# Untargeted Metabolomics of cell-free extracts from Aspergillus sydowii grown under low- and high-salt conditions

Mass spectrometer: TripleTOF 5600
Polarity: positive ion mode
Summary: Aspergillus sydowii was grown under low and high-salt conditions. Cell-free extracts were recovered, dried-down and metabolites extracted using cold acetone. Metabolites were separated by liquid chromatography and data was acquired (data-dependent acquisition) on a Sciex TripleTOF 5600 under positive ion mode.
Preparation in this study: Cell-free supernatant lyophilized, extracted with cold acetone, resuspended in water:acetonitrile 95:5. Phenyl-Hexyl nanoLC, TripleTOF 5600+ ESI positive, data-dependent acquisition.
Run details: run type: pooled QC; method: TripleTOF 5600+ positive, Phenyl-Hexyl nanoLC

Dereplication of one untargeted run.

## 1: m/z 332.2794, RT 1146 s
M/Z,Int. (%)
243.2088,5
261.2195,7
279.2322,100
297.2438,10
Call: Ion C18H38NO4+, likely [M+NH4]+ of C18H34O4; structure open.
Peak assignments: 297.2438 C18H33O3+; 279.2322 C18H31O2+

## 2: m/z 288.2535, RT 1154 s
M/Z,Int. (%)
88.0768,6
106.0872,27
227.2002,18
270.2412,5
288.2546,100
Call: Lauryl diethanolamide, CCCCCCCCCCCC(=O)N(CCO)CCO or a close isomer (C16H33NO3, [M+H]+).
Peak assignments: 288.2546 precursor; 270.2412 C16H32NO2+; 227.2002 C14H27O2+; 106.0872 C4H12NO2+; 88.0768 C4H10NO+
Ranked candidates for C16H33NO3 [M+H]+: Lauryl diethanolamide, CCCCCCCCCCCC(=O)N(CCO)CCO, p=0.16; none of these, p=0.84

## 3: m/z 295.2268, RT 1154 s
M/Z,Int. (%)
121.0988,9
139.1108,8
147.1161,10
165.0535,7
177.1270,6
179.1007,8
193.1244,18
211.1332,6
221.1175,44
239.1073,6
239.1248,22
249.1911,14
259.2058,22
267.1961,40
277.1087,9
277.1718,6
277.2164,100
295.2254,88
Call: Ion formula C18H31O3+; adduct and structure open.
Peak assignments: 295.2254 precursor; 277.2164 C18H29O2+; 267.1961 C16H27O3+; 259.2058 C18H27O+; 211.1332 C12H19O3+; 177.1270 C12H17O+; 147.1161 C11H15+; 139.1108 C9H15O+

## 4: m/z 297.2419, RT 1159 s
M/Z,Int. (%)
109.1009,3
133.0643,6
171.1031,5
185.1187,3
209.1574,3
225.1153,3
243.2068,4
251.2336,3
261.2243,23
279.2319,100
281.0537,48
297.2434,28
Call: Ion formula C18H33O3+; adduct and structure open.
Peak assignments: 297.2434 precursor; 279.2319 C18H31O2+; 171.1031 C9H15O3+; 133.0643 C9H9O+

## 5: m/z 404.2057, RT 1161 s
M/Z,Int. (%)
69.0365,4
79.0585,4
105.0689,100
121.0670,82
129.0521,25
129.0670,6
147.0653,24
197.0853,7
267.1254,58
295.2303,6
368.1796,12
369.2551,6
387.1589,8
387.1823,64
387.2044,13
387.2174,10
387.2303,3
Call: Ion formula C22H30NO6+; adduct and structure open. This ion alone may not settle the call.
Peak assignments: 387.2044 C22H29NO5+•; 387.1823 C22H27O6+; 267.1254 C17H17NO2+•; 147.0653 C6H11O4+; 105.0689 C8H9+

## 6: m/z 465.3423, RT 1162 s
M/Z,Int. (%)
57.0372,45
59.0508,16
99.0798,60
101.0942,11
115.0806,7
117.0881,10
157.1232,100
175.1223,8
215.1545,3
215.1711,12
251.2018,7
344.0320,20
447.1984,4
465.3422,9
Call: Ion formula C24H49O8+; adduct and structure open. This ion alone may not settle the call.
Peak assignments: 465.3422 precursor; 251.2018 C16H27O2+; 157.1232 C9H17O2+; 99.0798 C6H11O+

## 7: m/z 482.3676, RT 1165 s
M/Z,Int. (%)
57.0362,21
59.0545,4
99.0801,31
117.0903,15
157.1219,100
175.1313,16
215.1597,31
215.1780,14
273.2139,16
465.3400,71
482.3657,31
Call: Ion C24H52NO8+, likely [M+NH4]+ of C24H48O8; structure open. Likely class: Organooxygen compounds.
Peak assignments: 482.3657 precursor; 465.3400 C24H49O8+; 157.1219 C9H17O2+; 117.0903 C6H13O2+; 99.0801 C6H11O+
Ranked candidates for C24H48O8 [M+NH4]+: C=CCOCC(C)OCC(C)OCC(C)OCC(C)OCC(C)OCC(C)OCC(C)O (in silico), p=0.17; C=CCOC(C)COC(C)COC(C)COC(C)COC(C)COC(C)COC(C)CO (in silico), p=0.03; none of these, p=0.80

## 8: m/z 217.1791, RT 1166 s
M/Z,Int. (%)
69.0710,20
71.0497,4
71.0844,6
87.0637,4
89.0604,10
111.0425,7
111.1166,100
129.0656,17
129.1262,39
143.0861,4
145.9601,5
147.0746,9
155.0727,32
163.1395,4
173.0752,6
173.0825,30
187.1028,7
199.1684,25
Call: Ion C12H25O3+, likely [M+H]+ of C12H24O3; structure open.
Peak assignments: 199.1684 C12H23O2+; 111.1166 C8H15+; 71.0497 C4H7O+; 69.0710 C5H9+
Ranked candidates for C12H24O3 [M+H]+: CC(C)C(=O)OCC(C)(C)C(O)C(C)C, p=0.19; 3-hydroxy-2,4,4-trimethylpentyl 2-methylpropanoate, CC(C)C(=O)OCC(C)C(O)C(C)(C)C, p=0.03; Propanoic acid, 2-methyl-, 2-ethyl-3-hydroxyhexyl ester, CCCC(O)C(CC)COC(=O)C(C)C, p=0.03; none of these, p=0.75

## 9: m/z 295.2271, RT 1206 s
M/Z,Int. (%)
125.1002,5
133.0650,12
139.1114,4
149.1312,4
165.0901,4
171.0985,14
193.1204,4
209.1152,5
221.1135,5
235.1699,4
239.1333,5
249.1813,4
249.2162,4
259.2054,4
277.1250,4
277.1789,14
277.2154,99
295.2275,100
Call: Ion formula C18H31O3+; adduct and structure open.
Peak assignments: 295.2275 precursor; 277.2154 C18H29O2+; 259.2054 C18H27O+; 235.1699 C15H23O2+; 165.0901 C10H13O2+; 139.1114 C9H15O+; 133.0650 C9H9O+

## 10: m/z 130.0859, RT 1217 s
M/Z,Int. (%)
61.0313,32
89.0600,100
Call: Ion formula C6H12NO2+; adduct and structure open.
Peak assignments: 89.0600 C4H9O2+

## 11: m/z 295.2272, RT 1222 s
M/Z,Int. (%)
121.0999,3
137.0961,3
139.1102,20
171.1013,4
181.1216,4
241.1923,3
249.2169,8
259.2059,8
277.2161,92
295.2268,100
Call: Ion formula C18H31O3+; adduct and structure open.
Peak assignments: 295.2268 precursor; 277.2161 C18H29O2+; 259.2059 C18H27O+; 181.1216 C11H17O2+; 171.1013 C9H15O3+

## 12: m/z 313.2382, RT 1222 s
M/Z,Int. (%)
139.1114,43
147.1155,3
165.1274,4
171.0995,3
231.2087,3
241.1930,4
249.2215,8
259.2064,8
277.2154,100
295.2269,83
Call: Ion formula C18H33O4+; adduct and structure open. This ion alone may not settle the call.
Peak assignments: 295.2269 C18H31O3+; 277.2154 C18H29O2+; 259.2064 C18H27O+; 249.2215 C17H29O+; 139.1114 C9H15O+

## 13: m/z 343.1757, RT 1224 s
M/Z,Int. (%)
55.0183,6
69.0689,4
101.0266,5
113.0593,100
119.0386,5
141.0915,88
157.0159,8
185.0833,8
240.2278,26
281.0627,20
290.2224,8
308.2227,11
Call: Ion formula C17H27O7+; adduct and structure open. This ion alone may not settle the call.
Peak assignments: 141.0915 C8H13O2+; 113.0593 C6H9O2+; 55.0183 C3H3O+

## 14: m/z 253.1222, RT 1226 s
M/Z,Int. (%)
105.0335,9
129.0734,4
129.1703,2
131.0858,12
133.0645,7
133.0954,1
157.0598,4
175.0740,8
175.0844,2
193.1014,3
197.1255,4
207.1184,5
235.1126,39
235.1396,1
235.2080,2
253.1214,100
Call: Ion C17H17O2+, likely [M+H]+ of C17H16O2; structure open.
Peak assignments: 253.1214 precursor; 235.1126 C17H15O+; 207.1184 C16H15+; 193.1014 C15H13+; 133.0645 C9H9O+; 131.0858 C10H11+; 105.0335 C7H5O+
Ranked candidates for C17H16O2 [M+H]+: 2-methyl-1,4-diphenylbutane-1,4-dione, CC(CC(=O)c1ccccc1)C(=O)c1ccccc1, p=0.08; 1,5-diphenylpentane-1,5-dione, O=C(CCCC(=O)c1ccccc1)c1ccccc1, p=0.04; none of these, p=0.88

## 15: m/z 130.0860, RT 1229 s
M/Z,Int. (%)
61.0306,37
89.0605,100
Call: Ion formula C6H12NO2+; adduct and structure open.
Peak assignments: 89.0605 C4H9O2+

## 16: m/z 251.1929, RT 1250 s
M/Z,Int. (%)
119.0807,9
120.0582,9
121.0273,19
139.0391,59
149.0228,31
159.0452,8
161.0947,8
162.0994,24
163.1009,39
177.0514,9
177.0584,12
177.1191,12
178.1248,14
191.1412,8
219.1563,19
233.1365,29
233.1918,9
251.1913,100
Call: No confident match or formula.

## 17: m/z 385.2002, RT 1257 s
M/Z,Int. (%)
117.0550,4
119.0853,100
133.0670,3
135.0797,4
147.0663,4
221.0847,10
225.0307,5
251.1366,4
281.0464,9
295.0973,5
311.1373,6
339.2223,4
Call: Ion formula C23H29O5+; adduct and structure open. This ion alone may not settle the call.
Peak assignments: 119.0853 C9H11+

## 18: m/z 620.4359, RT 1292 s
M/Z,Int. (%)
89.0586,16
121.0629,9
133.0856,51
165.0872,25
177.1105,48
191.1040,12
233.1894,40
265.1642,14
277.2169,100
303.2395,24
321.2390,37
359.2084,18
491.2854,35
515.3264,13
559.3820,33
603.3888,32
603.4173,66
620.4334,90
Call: Ion formula C32H62NO10+; adduct and structure open. Likely class: Phenol ethers.
Peak assignments: 620.4334 precursor; 559.3820 C30H55O9+; 491.2854 C24H43O10+; 359.2084 C18H31O7+; 277.2169 C18H29O2+; 265.1642 C12H25O6+; 233.1894 C16H25O+; 133.0856 C6H13O3+; 89.0586 C4H9O2+

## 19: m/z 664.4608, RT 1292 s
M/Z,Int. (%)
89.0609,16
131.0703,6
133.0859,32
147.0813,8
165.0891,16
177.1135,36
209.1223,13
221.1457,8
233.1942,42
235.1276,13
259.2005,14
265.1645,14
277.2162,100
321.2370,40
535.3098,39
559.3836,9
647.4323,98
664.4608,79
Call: Ion C34H66NO11+, likely [M+NH4]+ of C34H62O11; structure open.
Peak assignments: 664.4608 precursor; 559.3836 C30H55O9+; 535.3098 C26H47O11+; 277.2162 C18H29O2+; 265.1645 C12H25O6+; 177.1135 C8H17O4+; 147.0813 C10H11O+; 133.0859 C6H13O3+; 131.0703 C6H11O3+; 89.0609 C4H9O2+
Ranked candidates for C34H62O11 [M+NH4]+: Oxtoxynol-10, CC(C)(C)CC(C)(C)c1ccc(OCCOCCOCCOCCOCCOCCOCCOCCOCCOCCO)cc1, p=0.48; none of these, p=0.52

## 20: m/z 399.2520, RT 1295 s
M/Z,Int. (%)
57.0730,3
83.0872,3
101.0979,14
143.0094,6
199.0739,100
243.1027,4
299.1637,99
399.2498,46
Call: Tri(butoxyethyl)phosphate, C18H39O7P, [M+H]+, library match (level 2). SMILES CCCCOCCOP(=O)(OCCOCCCC)OCCOCCCC A positional isomer or stereoisomer could give the same spectrum. Class: Organic phosphoric acids and derivatives.
Peak assignments: 399.2498 precursor; 299.1637 C12H28O6P+ (piece *OP(=O)(OCCOCCCC)OCCOCCCC); 199.0739 C6H16O5P+; 143.0094 C2H8O5P+

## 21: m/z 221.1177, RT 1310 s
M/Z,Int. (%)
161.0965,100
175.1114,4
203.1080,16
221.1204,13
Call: Ion formula C13H17O3+; adduct and structure open.
Peak assignments: 203.1080 C13H15O2+; 175.1114 C12H15O+; 161.0965 C11H13O+

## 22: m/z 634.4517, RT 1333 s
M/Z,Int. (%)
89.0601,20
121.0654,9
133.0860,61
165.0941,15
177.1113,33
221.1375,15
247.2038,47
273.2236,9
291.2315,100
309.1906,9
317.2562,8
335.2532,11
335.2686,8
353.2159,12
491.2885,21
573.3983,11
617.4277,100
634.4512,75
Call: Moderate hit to Nonoxynol-9, CCCCCCCCCc1ccc(OCCOCCOCCOCCOCCOCCOCCOCCOCCO)cc1; C33H60O10 as [M+NH4]+. The formula is firmer than the structure.
Peak assignments: 634.4512 precursor; 617.4277 C33H61O10+; 491.2885 C24H43O10+; 291.2315 C19H31O2+; 273.2236 C19H29O+; 221.1375 C10H21O5+; 177.1113 C8H17O4+; 133.0860 C6H13O3+; 121.0654 C8H9O+; 89.0601 C4H9O2+

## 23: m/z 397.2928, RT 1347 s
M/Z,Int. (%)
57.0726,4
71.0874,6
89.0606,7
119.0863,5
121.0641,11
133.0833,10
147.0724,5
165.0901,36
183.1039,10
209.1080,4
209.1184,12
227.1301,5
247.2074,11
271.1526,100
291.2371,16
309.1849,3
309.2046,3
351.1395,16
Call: Ion C23H41O5+, likely [M+H]+ of C23H40O5; structure open.
Peak assignments: 271.1526 C14H23O5+; 247.2074 C17H27O+; 209.1184 C12H17O3+; 165.0901 C10H13O2+; 121.0641 C8H9O+; 119.0863 C9H11+
Ranked candidates for C23H40O5 [M+H]+: CCCCCCC(C)(C)c1ccc(OCCOCCOCCOCCO)cc1, p=0.25; nonoxynol 4, CCCCCCCCCc1ccc(OCCOCCOCCOCCO)cc1, p=0.19; none of these, p=0.56

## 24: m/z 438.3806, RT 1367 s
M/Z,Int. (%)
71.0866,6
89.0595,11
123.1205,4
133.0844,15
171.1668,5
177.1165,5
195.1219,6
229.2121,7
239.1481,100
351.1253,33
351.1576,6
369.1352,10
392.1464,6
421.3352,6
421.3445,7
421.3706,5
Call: Ion C23H52NO6+, likely [M+NH4]+ of C23H48O6; structure open. Likely class: Organooxygen compounds.
Peak assignments: 239.1481 C10H23O6+; 195.1219 C8H19O5+; 71.0866 C5H11+
Ranked candidates for C23H48O6 [M+NH4]+: 2-[2-[2-[2-(2-tridecoxyethoxy)ethoxy]ethoxy]ethoxy]ethanol, CCCCCCCCCCCCCOCCOCCOCCOCCOCCO, p=0.11; CCCCCCCCCCCC(C)OCCOCCOCCOCCOCCO (in silico), p=0.09; none of these, p=0.80

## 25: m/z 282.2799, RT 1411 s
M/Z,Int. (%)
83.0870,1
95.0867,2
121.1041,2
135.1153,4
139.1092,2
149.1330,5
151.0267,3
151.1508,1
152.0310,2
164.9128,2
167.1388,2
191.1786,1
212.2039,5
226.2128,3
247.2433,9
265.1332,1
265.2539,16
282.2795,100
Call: Ion formula C18H36NO+; adduct and structure open.
Peak assignments: 282.2795 precursor; 265.2539 C18H33O+; 247.2433 C18H31+; 149.1330 C11H17+; 95.0867 C7H11+

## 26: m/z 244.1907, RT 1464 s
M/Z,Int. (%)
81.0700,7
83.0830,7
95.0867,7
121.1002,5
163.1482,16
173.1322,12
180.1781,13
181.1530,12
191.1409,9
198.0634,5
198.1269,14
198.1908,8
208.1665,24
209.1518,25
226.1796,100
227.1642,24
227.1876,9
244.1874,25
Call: Ion C13H26NO3+, likely [M+H]+ of C13H25NO3; structure open.
Peak assignments: 227.1642 C13H23O3+; 226.1796 C13H24NO2+; 173.1322 C13H17+; 163.1482 C12H19+; 121.1002 C9H13+; 95.0867 C7H11+; 81.0700 C6H9+
Ranked candidates for C13H25NO3 [M+H]+: N-Undecanoylglycine, CCCCCCCCCCC(=O)NCC(=O)O, p=0.31; none of these, p=0.69

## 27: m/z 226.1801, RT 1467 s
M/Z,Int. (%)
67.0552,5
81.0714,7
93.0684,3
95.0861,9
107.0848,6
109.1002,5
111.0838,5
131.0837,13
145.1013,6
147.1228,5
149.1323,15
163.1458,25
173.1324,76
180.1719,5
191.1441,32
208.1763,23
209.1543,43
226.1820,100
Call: Ion formula C13H24NO2+; adduct and structure open.
Peak assignments: 226.1820 precursor; 209.1543 C13H21O2+; 191.1441 C13H19O+; 173.1324 C13H17+; 149.1323 C11H17+; 145.1013 C11H13+; 109.1002 C8H13+; 107.0848 C8H11+; 95.0861 C7H11+; 67.0552 C5H7+

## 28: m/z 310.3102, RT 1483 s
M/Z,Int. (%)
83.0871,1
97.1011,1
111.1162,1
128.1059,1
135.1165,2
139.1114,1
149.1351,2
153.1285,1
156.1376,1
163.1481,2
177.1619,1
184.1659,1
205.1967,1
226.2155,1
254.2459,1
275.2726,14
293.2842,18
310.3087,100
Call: Ion formula C20H40NO+; adduct and structure open.
Peak assignments: 310.3087 precursor; 293.2842 C20H37O+; 275.2726 C20H35+; 226.2155 C14H28NO+; 163.1481 C12H19+; 156.1376 C9H18NO+; 153.1285 C10H17O+; 139.1114 C9H15O+; 135.1165 C10H15+; 111.1162 C8H15+; 97.1011 C7H13+

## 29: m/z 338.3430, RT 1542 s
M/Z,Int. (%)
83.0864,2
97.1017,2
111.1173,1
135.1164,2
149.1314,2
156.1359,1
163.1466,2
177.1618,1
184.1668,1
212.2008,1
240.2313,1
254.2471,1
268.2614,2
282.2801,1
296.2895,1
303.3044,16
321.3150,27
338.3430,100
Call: Ion formula C22H44NO+; adduct and structure open. Likely class: Fatty Acyls.
Peak assignments: 338.3430 precursor; 321.3150 C22H41O+; 303.3044 C22H39+; 282.2801 C18H36NO+; 254.2471 C16H32NO+; 240.2313 C15H30NO+; 212.2008 C13H26NO+; 135.1164 C10H15+; 111.1173 C8H15+; 97.1017 C7H13+; 83.0864 C6H11+
